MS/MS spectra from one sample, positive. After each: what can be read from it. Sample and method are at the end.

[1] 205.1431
m/z:81.070; i:95; assignment:C6H9+
m/z:95.086; i:130; assignment:C7H11+
m/z:97.065; i:665; assignment:C6H9O+
m/z:98.068; i:48
m/z:99.044; i:28
m/z:105.070; i:25
m/z:107.086; i:27
m/z:119.086; i:25
m/z:123.081; i:169
m/z:141.091; i:999; assignment:C8H13O2+ (loss of C2H8O2)
m/z:142.094; i:103
m/z:145.065; i:21
m/z:145.101; i:21
m/z:147.080; i:28
m/z:147.117; i:30
m/z:149.096; i:135
m/z:161.060; i:21
m/z:161.096; i:26
m/z:165.127; i:20
m/z:187.133; i:22
m/z:189.091; i:57
m/z:189.127; i:32
Which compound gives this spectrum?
Likely formula C10H20O4 ([M+H]+, ion C10H21O4+). (p = 0.96). tR 143 s.

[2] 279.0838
m/z:83.050; i:65; assignment:C5H7O+
m/z:93.071; i:43
m/z:95.050; i:77; assignment:C6H7O+
m/z:95.087; i:76
m/z:97.029; i:40; assignment:C5H5O2+
m/z:97.066; i:72
m/z:99.045; i:88
m/z:109.066; i:78
m/z:111.082; i:43
m/z:120.082; i:39
m/z:123.045; i:40
m/z:123.081; i:61
m/z:125.061; i:43
m/z:125.097; i:40
m/z:141.092; i:43
m/z:149.023; i:450; assignment:C8H5O3+
m/z:166.088; i:40
m/z:174.971; i:37
m/z:186.970; i:35
m/z:261.078; i:93
m/z:263.094; i:75
m/z:279.084; i:999; assignment:C12H16NaO6+ precursor
Best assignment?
Ion formula C12H16NaO6+; adduct and structure open. This ion alone may not settle the call. (p = 0.94). tR 74 s.

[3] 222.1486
m/z:81.070; i:28
m/z:87.045; i:331; assignment:C4H7O2+
m/z:93.070; i:28
m/z:95.050; i:54; assignment:C6H7O+
m/z:99.044; i:62; assignment:C5H7O2+
m/z:107.086; i:29; assignment:C8H11+
m/z:109.065; i:44; assignment:C7H9O+
m/z:119.086; i:24
m/z:123.081; i:50
m/z:135.081; i:25
m/z:136.112; i:713; assignment:C9H14N+ (loss of C4H6O2)
m/z:137.060; i:32; assignment:C8H9O2+ (loss of C5H11N)
m/z:137.097; i:28
m/z:137.115; i:73
m/z:145.101; i:33; assignment:C11H13+ (loss of C2H7NO2)
m/z:159.117; i:26
m/z:163.075; i:27
m/z:163.112; i:57; assignment:C11H15O+ (loss of C2H5NO)
m/z:165.091; i:77; assignment:C10H13O2+ (loss of C3H7N)
m/z:205.085; i:41
m/z:205.122; i:57; assignment:C13H17O2+ (loss of NH3)
m/z:222.149; i:999; assignment:C13H20NO2+ precursor
Annotation?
Ion formula C13H20NO2+; adduct and structure open. (p = 1.00). tR 109 s.

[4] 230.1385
m/z:81.071; i:350; assignment:C6H9+
m/z:85.065; i:220; assignment:C5H9O+
m/z:86.097; i:798
m/z:93.071; i:253; assignment:C7H9+
m/z:95.050; i:252; assignment:C6H7O+
m/z:97.065; i:348; assignment:C6H9O+
m/z:99.044; i:243; assignment:C5H7O2+
m/z:107.086; i:244; assignment:C8H11+
m/z:109.066; i:265
m/z:111.081; i:305; assignment:C7H11O+
m/z:113.060; i:213; assignment:C6H9O2+
m/z:116.071; i:999
m/z:123.080; i:264
m/z:125.060; i:252; assignment:C7H9O2+
m/z:132.104; i:270
m/z:139.077; i:207
m/z:149.098; i:213
m/z:151.076; i:272; assignment:C9H11O2+ (loss of C2H9NO2)
m/z:167.070; i:224; assignment:C9H11O3+ (loss of C2H9NO)
m/z:167.107; i:262; assignment:C10H15O2+ (loss of CH5NO2)
m/z:169.086; i:294; assignment:C9H13O3+ (loss of C2H7NO)
m/z:195.101; i:208; assignment:C11H15O3+ (loss of H2O + NH3)
What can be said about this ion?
Ion formula C11H20NO4+; adduct and structure open. (p = 0.96). tR 69 s.

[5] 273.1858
m/z:81.070; i:243; assignment:C6H9+
m/z:93.070; i:254; assignment:C7H9+
m/z:95.086; i:245; assignment:C7H11+
m/z:99.044; i:297; assignment:C5H7O2+
m/z:107.086; i:286; assignment:C8H11+
m/z:109.065; i:226; assignment:C7H9O+
m/z:109.101; i:201; assignment:C8H13+
m/z:119.086; i:205; assignment:C9H11+
m/z:121.101; i:228
m/z:123.081; i:230
m/z:127.076; i:315; assignment:C7H11O2+
m/z:133.101; i:270
m/z:135.081; i:242
m/z:145.101; i:445; assignment:C11H13+
m/z:149.098; i:192
m/z:157.103; i:222
m/z:169.088; i:249
m/z:171.117; i:198; assignment:C13H15+
m/z:173.132; i:354; assignment:C13H17+
m/z:197.133; i:249; assignment:C15H17+ (loss of C3H8O2)
m/z:215.143; i:999; assignment:C15H19O+ (loss of C3H6O)
m/z:273.185; i:624; assignment:C18H25O2+ precursor
Which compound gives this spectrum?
Tentative composition C18H25O2+. This ion alone may not settle the call. (p = 0.83). tR 195 s.

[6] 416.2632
m/z:81.070; i:183; assignment:C6H9+
m/z:85.065; i:286; assignment:C5H9O+
m/z:93.070; i:211; assignment:C7H9+
m/z:95.086; i:188; assignment:C7H11+
m/z:97.102; i:320; assignment:C7H13+
m/z:99.044; i:837; assignment:C5H7O2+
m/z:101.060; i:349; assignment:C5H9O2+
m/z:107.086; i:223; assignment:C8H11+
m/z:109.101; i:444; assignment:C8H13+
m/z:113.060; i:304; assignment:C6H9O2+
m/z:125.096; i:532
m/z:133.101; i:348
m/z:167.070; i:534; assignment:C9H11O3+
m/z:175.112; i:474; assignment:C12H15O+
m/z:181.049; i:312; assignment:C9H9O4+
m/z:189.112; i:451; assignment:C9H17O4+
m/z:193.122; i:642; assignment:C12H17O2+
m/z:211.133; i:999; assignment:C12H19O3+
m/z:227.127; i:597; assignment:C12H19O4+
m/z:229.143; i:293; assignment:C12H21O4+
m/z:245.138; i:321; assignment:C12H21O5+
m/z:399.238; i:409; assignment:C21H35O7+ (loss of NH3)
Annotation?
Likely formula C21H34O7 ([M+NH4]+, ion C21H38NO7+). (p = 0.86). tR 259 s.

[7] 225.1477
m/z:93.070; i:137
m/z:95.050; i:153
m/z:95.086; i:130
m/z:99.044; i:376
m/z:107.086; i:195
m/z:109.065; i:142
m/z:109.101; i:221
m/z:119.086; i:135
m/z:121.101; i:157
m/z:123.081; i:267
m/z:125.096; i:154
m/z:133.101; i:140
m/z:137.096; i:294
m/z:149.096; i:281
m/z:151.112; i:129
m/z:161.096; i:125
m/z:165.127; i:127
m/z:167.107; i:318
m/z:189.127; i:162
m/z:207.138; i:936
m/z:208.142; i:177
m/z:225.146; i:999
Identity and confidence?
Not annotated. tR 170 s.

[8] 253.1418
m/z:95.050; i:171; assignment:C6H7O+
m/z:95.086; i:126; assignment:C7H11+
m/z:99.044; i:242; assignment:C5H7O2+
m/z:107.086; i:115; assignment:C8H11+
m/z:109.065; i:248; assignment:C7H9O+
m/z:123.081; i:163
m/z:125.060; i:140; assignment:C7H9O2+
m/z:135.080; i:116
m/z:149.096; i:111
m/z:150.128; i:111
m/z:153.091; i:135
m/z:159.081; i:204; assignment:C11H11O+ (loss of C3H10O3)
m/z:175.111; i:151; assignment:C12H15O+ (loss of C2H6O3)
m/z:177.091; i:143; assignment:C11H13O2+ (loss of C3H8O2)
m/z:191.107; i:113; assignment:C12H15O2+ (loss of C2H6O2)
m/z:195.101; i:109; assignment:C11H15O3+ (loss of C3H6O)
m/z:217.122; i:125; assignment:C14H17O2+ (loss of 2 H2O)
m/z:219.102; i:153; assignment:C13H15O3+ (loss of CH6O)
m/z:235.096; i:155
m/z:235.132; i:171; assignment:C14H19O3+ (loss of H2O)
m/z:237.112; i:209; assignment:C13H17O4+ (loss of CH4)
m/z:253.145; i:999; assignment:C14H21O4+ precursor
Identity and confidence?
Ion formula C14H21O4+; adduct and structure open. This ion alone may not settle the call. (p = 0.97). tR 124 s.

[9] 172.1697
m/z:81.071; i:13; assignment:C6H9+ (loss of C4H13NO)
m/z:83.086; i:11; assignment:C6H11+ (loss of C4H11NO)
m/z:89.072; i:14
m/z:93.071; i:7
m/z:95.086; i:14; assignment:C7H11+ (loss of C3H11NO)
m/z:97.103; i:6
m/z:100.112; i:14; assignment:C6H14N+ (loss of C4H8O)
m/z:109.066; i:7
m/z:109.102; i:60; assignment:C8H13+ (loss of C2H9NO)
m/z:116.107; i:163; assignment:C6H14NO+ (loss of C4H8)
m/z:117.110; i:10
m/z:119.087; i:7
m/z:127.076; i:28
m/z:128.143; i:8; assignment:C8H18N+ (loss of C2H4O)
m/z:130.159; i:159; assignment:C8H20N+ (loss of C2H2O)
m/z:131.086; i:17
m/z:131.163; i:16
m/z:145.101; i:11
m/z:148.979; i:7
m/z:150.015; i:8
m/z:155.108; i:8
m/z:172.170; i:999; assignment:C10H22NO+ precursor
Annotation?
Likely formula C10H21NO ([M+H]+, ion C10H22NO+). (p = 0.98). tR 251 s.

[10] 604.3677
m/z:81.070; i:162; assignment:C6H9+
m/z:83.085; i:214; assignment:C6H11+
m/z:93.070; i:134; assignment:C7H9+
m/z:95.086; i:143; assignment:C7H11+
m/z:97.102; i:356; assignment:C7H13+
m/z:107.086; i:214; assignment:C8H11+
m/z:109.101; i:265; assignment:C8H13+
m/z:111.081; i:138; assignment:C7H11O+
m/z:125.096; i:617
m/z:153.091; i:170
m/z:171.101; i:134; assignment:C9H15O3+
m/z:189.112; i:594; assignment:C9H17O4+
m/z:213.112; i:232; assignment:C11H17O4+
m/z:227.128; i:999; assignment:C12H19O4+
m/z:228.131; i:181
m/z:245.138; i:159; assignment:C12H21O5+
m/z:383.205; i:138; assignment:C20H31O7+
m/z:397.221; i:223; assignment:C21H33O7+
m/z:399.238; i:351; assignment:C21H35O7+
m/z:401.215; i:128
m/z:415.232; i:202; assignment:C21H35O8+
m/z:569.330; i:277; assignment:C30H49O10+ (loss of H2O + NH3)
Best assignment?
Likely formula C30H50O11 ([M+NH4]+, ion C30H54NO11+). Class: Glycerolipids. (p = 0.96). tR 301 s.

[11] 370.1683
m/z:85.029; i:588; assignment:C4H5O2+
m/z:97.030; i:119
m/z:99.045; i:107
m/z:103.039; i:695; assignment:C4H7O3+
m/z:109.030; i:85
m/z:114.092; i:61
m/z:116.072; i:35
m/z:127.039; i:999; assignment:C6H7O3+
m/z:140.068; i:541
m/z:145.049; i:612; assignment:C6H9O4+
m/z:163.060; i:459; assignment:C6H11O5+
m/z:164.057; i:35
m/z:173.095; i:94
m/z:181.086; i:89; assignment:C10H13O3+
m/z:187.062; i:40
m/z:192.054; i:79
m/z:213.024; i:73; assignment:C5H9O9+
m/z:213.113; i:93; assignment:C11H17O4+
m/z:231.035; i:70; assignment:C5H11O10+
m/z:238.093; i:233; assignment:C8H16NO7+
m/z:271.085; i:83
m/z:307.107; i:76
What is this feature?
Ion formula C14H28NO10+; adduct and structure open. Class: Saccharolipids. (p = 1.00). tR 71 s.

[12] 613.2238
m/z:89.060; i:139; assignment:C4H9O2+
m/z:95.050; i:144
m/z:99.045; i:128; assignment:C5H7O2+
m/z:107.050; i:148; assignment:C7H7O+
m/z:109.065; i:127; assignment:C7H9O+
m/z:125.096; i:132
m/z:137.060; i:361; assignment:C8H9O2+
m/z:151.039; i:361; assignment:C8H7O3+
m/z:153.054; i:130; assignment:C8H9O3+
m/z:161.060; i:155; assignment:C10H9O2+
m/z:163.075; i:147; assignment:C10H11O2+
m/z:167.070; i:744; assignment:C9H11O3+
m/z:173.059; i:127; assignment:C11H9O2+
m/z:181.049; i:858; assignment:C9H9O4+
m/z:184.073; i:259; assignment:C9H12O4+•
m/z:191.070; i:999; assignment:C11H11O3+
m/z:205.086; i:129; assignment:C12H13O3+
m/z:209.081; i:129; assignment:C11H13O4+
m/z:263.092; i:138; assignment:C14H15O5+
m/z:357.133; i:145; assignment:C20H21O6+
m/z:387.143; i:206; assignment:C21H23O7+
m/z:417.153; i:140; assignment:C22H25O8+
Identity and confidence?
Tentative composition C32H37O12+. (p = 0.56). tR 224 s.

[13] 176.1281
m/z:81.070; i:190; assignment:C6H9+ (loss of C2H9NO3)
m/z:91.055; i:43; assignment:C7H7+ (loss of CH11NO3)
m/z:95.086; i:119; assignment:C7H11+ (loss of CH7NO3)
m/z:97.065; i:598; assignment:C6H9O+ (loss of C2H9NO2)
m/z:98.068; i:45
m/z:99.081; i:253; assignment:C6H11O+ (loss of C2H7NO2)
m/z:106.992; i:37
m/z:113.071; i:52
m/z:117.039; i:71
m/z:119.049; i:132
m/z:123.081; i:97
m/z:125.003; i:100
m/z:126.044; i:46
m/z:128.951; i:85
m/z:131.086; i:29
m/z:135.945; i:36
m/z:141.091; i:999; assignment:C8H13O2+ (loss of H2O + NH3)
m/z:142.094; i:109
m/z:146.961; i:65
m/z:153.956; i:35
m/z:159.076; i:94
m/z:159.101; i:48; assignment:C8H15O3+ (loss of NH3)
Identity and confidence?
Likely formula C8H14O3 ([M+NH4]+, ion C8H18NO3+). (p = 0.94). tR 73 s.
Structure candidates for C8H14O3 [M+NH4]+, most likely first: 5-ethyl-5-[(1R)-1-hydroxyethyl]oxolan-2-one, CCC1(C(C)O)CCC(=O)O1 0.05; 4-ethyl-5-oxohexanoic acid, CCC(CCC(=O)O)C(C)=O 0.05; 6-(1-hydroxyethyl)-5-methyloxan-2-one, CC(O)C1OC(=O)CCC1C 0.04; other 0.86

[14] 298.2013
m/z:81.070; i:142; assignment:C6H9+
m/z:93.070; i:153; assignment:C7H9+
m/z:95.086; i:142; assignment:C7H11+
m/z:97.102; i:191; assignment:C7H13+
m/z:99.044; i:137; assignment:C5H7O2+
m/z:99.081; i:133; assignment:C6H11O+
m/z:107.049; i:160; assignment:C7H7O+
m/z:107.086; i:142; assignment:C8H11+
m/z:109.065; i:300; assignment:C7H9O+
m/z:109.102; i:115; assignment:C8H13+
m/z:111.081; i:409; assignment:C7H11O+
m/z:123.081; i:138
m/z:125.096; i:286
m/z:127.075; i:104; assignment:C7H11O2+
m/z:133.065; i:201; assignment:C9H9O+
m/z:140.107; i:173; assignment:C8H14NO+
m/z:154.122; i:140; assignment:C9H16NO+
m/z:172.133; i:179; assignment:C9H18NO2+
m/z:189.112; i:181; assignment:C9H17O4+
m/z:263.168; i:116
m/z:280.195; i:113
m/z:298.201; i:999; assignment:C16H28NO4+ precursor
Identity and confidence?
Ion formula C16H28NO4+; adduct and structure open. (p = 0.97). tR 208 s.

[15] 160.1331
m/z:81.070; i:166; assignment:C6H9+ (loss of C2H9NO2)
m/z:86.061; i:111; assignment:C4H8NO+ (loss of C4H10O)
m/z:90.948; i:120
m/z:95.086; i:187; assignment:C7H11+ (loss of CH7NO2)
m/z:97.065; i:253; assignment:C6H9O+ (loss of C2H9NO)
m/z:99.081; i:219; assignment:C6H11O+ (loss of C2H7NO)
m/z:100.112; i:69; assignment:C6H14N+ (loss of C2H4O2)
m/z:113.096; i:82; assignment:C7H13O+ (loss of CH5NO)
m/z:113.964; i:958
m/z:114.128; i:307; assignment:C7H16N+ (loss of CH2O2)
m/z:123.081; i:133
m/z:125.096; i:72
m/z:130.123; i:999; assignment:C7H16NO+ (loss of CH2O)
m/z:131.126; i:82
m/z:131.974; i:422
m/z:137.987; i:190
m/z:138.986; i:148
m/z:141.091; i:206
m/z:141.958; i:66
m/z:142.123; i:748; assignment:C8H16NO+ (loss of H2O)
m/z:143.126; i:90
m/z:160.133; i:743; assignment:C8H18NO2+ precursor
What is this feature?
Ion formula C8H18NO2+; adduct and structure open. (p = 0.99). tR 79 s.

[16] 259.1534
m/z:86.061; i:453
m/z:95.050; i:168; assignment:C6H7O+
m/z:95.086; i:299; assignment:C7H11+
m/z:97.065; i:703; assignment:C6H9O+
m/z:99.044; i:319; assignment:C5H7O2+
m/z:101.060; i:268; assignment:C5H9O2+
m/z:107.086; i:174; assignment:C8H11+
m/z:109.065; i:180; assignment:C7H9O+
m/z:111.081; i:584; assignment:C7H11O+
m/z:127.075; i:303; assignment:C7H11O2+
m/z:139.075; i:512; assignment:C8H11O2+
m/z:145.101; i:193; assignment:C11H13+
m/z:159.117; i:236; assignment:C12H15+
m/z:163.112; i:308; assignment:C11H15O+ (loss of C2H8O4)
m/z:177.127; i:401; assignment:C12H17O+ (loss of CH6O4)
m/z:181.122; i:202; assignment:C11H17O2+ (loss of C2H6O3)
m/z:187.112; i:220; assignment:C13H15O+ (loss of H8O4)
m/z:205.122; i:874; assignment:C13H17O2+ (loss of 3 H2O)
m/z:223.133; i:999; assignment:C13H19O3+ (loss of 2 H2O)
m/z:224.136; i:211
m/z:225.112; i:169; assignment:C12H17O4+ (loss of CH6O)
m/z:241.143; i:483; assignment:C13H21O4+ (loss of H2O)
Identity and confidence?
Ion formula C13H23O5+; adduct and structure open. (p = 0.99). tR 132 s.

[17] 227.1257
m/z:93.070; i:66; assignment:C7H9+
m/z:95.050; i:450; assignment:C6H7O+
m/z:99.044; i:235; assignment:C5H7O2+
m/z:107.086; i:67; assignment:C8H11+
m/z:109.065; i:143; assignment:C7H9O+
m/z:109.101; i:191; assignment:C8H13+
m/z:123.081; i:140
m/z:125.060; i:109; assignment:C7H9O2+
m/z:127.112; i:69; assignment:C8H15O+
m/z:135.080; i:66
m/z:149.096; i:68
m/z:151.075; i:85
m/z:151.112; i:86; assignment:C10H15O+ (loss of H5NaO3)
m/z:153.091; i:175
m/z:165.091; i:56
m/z:167.070; i:197
m/z:167.106; i:61; assignment:C10H15O2+ (loss of H5NaO2)
m/z:169.122; i:71; assignment:C10H17O2+ (loss of H3NaO2)
m/z:178.062; i:76
m/z:181.049; i:67
m/z:209.080; i:76
m/z:227.125; i:999; assignment:C10H20NaO4+ precursor
What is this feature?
Ion formula C10H20NaO4+; adduct and structure open. May be an in-source fragment. (p = 0.97). tR 105 s.

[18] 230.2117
m/z:76.076; i:999; assignment:C3H10NO+
m/z:81.070; i:130; assignment:C6H9+
m/z:82.066; i:44; assignment:C5H8N+
m/z:85.102; i:71; assignment:C6H13+
m/z:91.055; i:88; assignment:C7H7+
m/z:93.070; i:59; assignment:C7H9+
m/z:95.086; i:116; assignment:C7H11+
m/z:97.065; i:47; assignment:C6H9O+
m/z:97.101; i:57; assignment:C7H13+
m/z:103.055; i:51
m/z:107.086; i:46; assignment:C8H11+
m/z:111.117; i:49; assignment:C8H15+
m/z:121.101; i:255
m/z:131.049; i:63
m/z:139.112; i:295
m/z:149.096; i:77
m/z:155.143; i:67; assignment:C10H19O+ (loss of C3H9NO)
m/z:184.112; i:267
m/z:185.116; i:58
m/z:212.201; i:238; assignment:C13H26NO+ (loss of H2O)
m/z:213.185; i:55; assignment:C13H25O2+ (loss of NH3)
m/z:230.212; i:198; assignment:C13H28NO2+ precursor
What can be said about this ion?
Likely formula C13H27NO2 ([M+H]+, ion C13H28NO2+). Class: Fatty Acyls. (p = 0.98). tR 266 s.
Structure candidates for C13H27NO2 [M+H]+, most likely first: N-(2-hydroxypropyl)decanamide, CCCCCCCCCC(=O)NCC(C)O 0.38; other 0.62

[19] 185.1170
m/z:79.055; i:163; assignment:C6H7+
m/z:81.070; i:256; assignment:C6H9+
m/z:83.050; i:108; assignment:C5H7O+
m/z:85.065; i:692; assignment:C5H9O+
m/z:93.070; i:138; assignment:C7H9+ (loss of C3H8O3)
m/z:95.086; i:220; assignment:C7H11+ (loss of C3H6O3)
m/z:97.065; i:141; assignment:C6H9O+ (loss of C4H8O2)
m/z:97.102; i:104; assignment:C7H13+ (loss of C3H4O3)
m/z:99.081; i:114; assignment:C6H11O+ (loss of C4H6O2)
m/z:107.086; i:916; assignment:C8H11+ (loss of C2H6O3)
m/z:109.065; i:690; assignment:C7H9O+ (loss of C3H8O2)
m/z:111.081; i:225; assignment:C7H11O+ (loss of C3H6O2)
m/z:121.101; i:206
m/z:123.081; i:291
m/z:125.060; i:151; assignment:C7H9O2+ (loss of C3H8O)
m/z:125.096; i:999
m/z:131.086; i:187
m/z:139.112; i:135; assignment:C9H15O+ (loss of CH2O2)
m/z:141.091; i:107; assignment:C8H13O2+ (loss of C2H4O)
m/z:149.096; i:288
m/z:153.054; i:113
m/z:167.107; i:674; assignment:C10H15O2+ (loss of H2O)
Identity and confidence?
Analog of 6-[(2Z)-pent-2-en-1-yl]oxan-2-one (CCC=CCC1CCCC(=O)O1); mass difference +15.9949, +O. Ion C10H17O3+, neutral C10H16O3. The formula is firmer than the structure. tR 86 s.

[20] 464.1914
m/z:81.070; i:54; assignment:C6H9+
m/z:89.060; i:154; assignment:C4H9O2+
m/z:93.070; i:51; assignment:C7H9+
m/z:95.086; i:65; assignment:C7H11+
m/z:97.102; i:50; assignment:C7H13+
m/z:99.045; i:62; assignment:C5H7O2+
m/z:105.034; i:131; assignment:C7H5O+
m/z:107.086; i:78; assignment:C8H11+
m/z:121.101; i:62
m/z:123.081; i:48
m/z:125.096; i:127
m/z:135.080; i:50
m/z:139.112; i:61; assignment:C9H15O+
m/z:149.023; i:445; assignment:C8H5O3+
m/z:149.060; i:999; assignment:C9H9O2+
m/z:150.063; i:101
m/z:193.086; i:222; assignment:C11H13O3+
m/z:203.130; i:51
m/z:227.127; i:106; assignment:C12H19O4+
m/z:241.143; i:108; assignment:C13H21O4+
m/z:245.142; i:69
m/z:429.249; i:132
Annotation?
Likely formula C23H26O9 ([M+NH4]+, ion C23H30NO9+). (p = 0.94). tR 259 s.

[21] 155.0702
m/z:79.055; i:144; assignment:C6H7+ (loss of C2H4O3)
m/z:81.070; i:682; assignment:C6H9+ (loss of C2H2O3)
m/z:83.050; i:215; assignment:C5H7O+ (loss of C3H4O2)
m/z:85.065; i:181; assignment:C5H9O+ (loss of C3H2O2)
m/z:93.070; i:291; assignment:C7H9+ (loss of CH2O3)
m/z:95.050; i:999; assignment:C6H7O+ (loss of C2H4O2)
m/z:95.086; i:409
m/z:97.065; i:958; assignment:C6H9O+ (loss of C2H2O2)
m/z:99.044; i:518; assignment:C5H7O2+ (loss of C3H4O)
m/z:109.065; i:629; assignment:C7H9O+ (loss of CH2O2)
m/z:109.101; i:161
m/z:111.044; i:808; assignment:C6H7O2+ (loss of C2H4O)
m/z:111.081; i:302; assignment:C7H11O+ (loss of CO2)
m/z:113.964; i:550
m/z:123.044; i:145; assignment:C7H7O2+ (loss of CH4O)
m/z:127.075; i:182; assignment:C7H11O2+ (loss of CO)
m/z:128.143; i:162
m/z:131.974; i:253
m/z:137.060; i:307; assignment:C8H9O2+ (loss of H2O)
m/z:137.096; i:155
m/z:139.075; i:223
m/z:155.070; i:555; assignment:C8H11O3+ precursor
Annotation?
Ion formula C8H11O3+; adduct and structure open. (p = 1.00). tR 85 s.

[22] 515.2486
m/z:81.070; i:43; assignment:C6H9+
m/z:85.029; i:108; assignment:C4H5O2+
m/z:89.060; i:88; assignment:C4H9O2+
m/z:97.029; i:44; assignment:C5H5O2+
m/z:103.039; i:140; assignment:C4H7O3+
m/z:107.050; i:46; assignment:C7H7O+
m/z:107.086; i:180; assignment:C8H11+
m/z:121.101; i:75
m/z:127.039; i:215; assignment:C6H7O3+
m/z:133.101; i:905
m/z:134.105; i:111
m/z:135.081; i:76
m/z:137.096; i:444; assignment:C9H13O+
m/z:138.099; i:50
m/z:145.050; i:127; assignment:C6H9O4+
m/z:149.132; i:104; assignment:C11H17+
m/z:151.039; i:103; assignment:C8H7O3+
m/z:163.060; i:95; assignment:C6H11O5+
m/z:173.132; i:81; assignment:C13H17+
m/z:191.143; i:999; assignment:C13H19O+
m/z:192.146; i:175
m/z:209.153; i:152; assignment:C13H21O2+
Identity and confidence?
Ion formula C25H39O11+; adduct and structure open. Class: Saccharolipids. (p = 1.00). tR 179 s.

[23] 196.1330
m/z:81.070; i:62; assignment:C6H9+
m/z:82.066; i:164; assignment:C5H8N+
m/z:93.070; i:29
m/z:94.066; i:184; assignment:C6H8N+
m/z:95.050; i:27
m/z:95.086; i:74; assignment:C7H11+
m/z:99.081; i:28
m/z:107.086; i:30
m/z:108.081; i:49; assignment:C7H10N+ (loss of C4H8O2)
m/z:109.065; i:29
m/z:109.101; i:45; assignment:C8H13+ (loss of C3H5NO2)
m/z:113.964; i:28
m/z:119.086; i:22
m/z:121.101; i:26
m/z:123.081; i:27
m/z:133.101; i:33
m/z:137.096; i:23
m/z:140.070; i:43; assignment:C7H10NO2+ (loss of C4H8)
m/z:150.128; i:790; assignment:C10H16N+ (loss of CH2O2)
m/z:151.131; i:97
m/z:179.106; i:24
m/z:196.133; i:999; assignment:C11H18NO2+ precursor
Best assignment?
Ion formula C11H18NO2+; adduct and structure open. (p = 1.00). tR 265 s.

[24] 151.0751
m/z:79.055; i:278; assignment:C6H7+ (loss of C3H4O2)
m/z:81.034; i:221; assignment:C5H5O+ (loss of C4H6O)
m/z:81.070; i:282; assignment:C6H9+ (loss of C3H2O2)
m/z:91.055; i:164; assignment:C7H7+ (loss of C2H4O2)
m/z:93.070; i:500; assignment:C7H9+ (loss of C2H2O2)
m/z:95.050; i:715; assignment:C6H7O+ (loss of C3H4O)
m/z:95.086; i:578; assignment:C7H11+ (loss of C2O2)
m/z:105.070; i:999; assignment:C8H9+ (loss of CH2O2)
m/z:107.049; i:273; assignment:C7H7O+ (loss of C2H4O)
m/z:107.086; i:667; assignment:C8H11+ (loss of CO2)
m/z:109.065; i:681; assignment:C7H9O+ (loss of C2H2O)
m/z:111.044; i:314; assignment:C6H7O2+ (loss of C3H4)
m/z:111.081; i:148
m/z:115.055; i:130; assignment:C9H7+ (loss of 2 H2O)
m/z:123.081; i:708
m/z:123.964; i:213
m/z:125.060; i:231; assignment:C7H9O2+ (loss of C2H2)
m/z:125.096; i:130
m/z:128.019; i:144
m/z:133.065; i:924; assignment:C9H9O+ (loss of H2O)
m/z:135.081; i:118
m/z:151.075; i:663; assignment:C9H11O2+ precursor
Best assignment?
Ion formula C9H11O2+; adduct and structure open. (p = 1.00). tR 77 s.

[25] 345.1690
m/z:99.044; i:87; assignment:C5H7O2+
m/z:105.070; i:53; assignment:C8H9+
m/z:107.049; i:63; assignment:C7H7O+
m/z:107.086; i:52; assignment:C8H11+
m/z:109.065; i:52; assignment:C7H9O+
m/z:127.075; i:93; assignment:C7H11O2+
m/z:130.123; i:49
m/z:131.049; i:130; assignment:C9H7O+
m/z:133.065; i:208; assignment:C9H9O+
m/z:135.080; i:91
m/z:137.060; i:999; assignment:C8H9O2+
m/z:138.063; i:98
m/z:143.107; i:48; assignment:C8H15O2+
m/z:151.075; i:78; assignment:C9H11O2+
m/z:153.091; i:57
m/z:163.075; i:452; assignment:C10H11O2+
m/z:164.079; i:55
m/z:181.049; i:90; assignment:C9H9O4+
m/z:182.053; i:83
m/z:193.159; i:49; assignment:C13H21O+
m/z:275.200; i:66
m/z:293.210; i:73
Identity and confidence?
Likely formula C20H24O5 ([M+H]+, ion C20H25O5+). (p = 0.94). tR 178 s.

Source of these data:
Listed for the study as a whole: Homo sapiens, environmental samples
Mass spectrometer: Orbitrap (Q-Exactive)
Study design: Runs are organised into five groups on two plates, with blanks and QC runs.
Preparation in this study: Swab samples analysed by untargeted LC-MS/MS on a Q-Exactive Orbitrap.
Material: swab
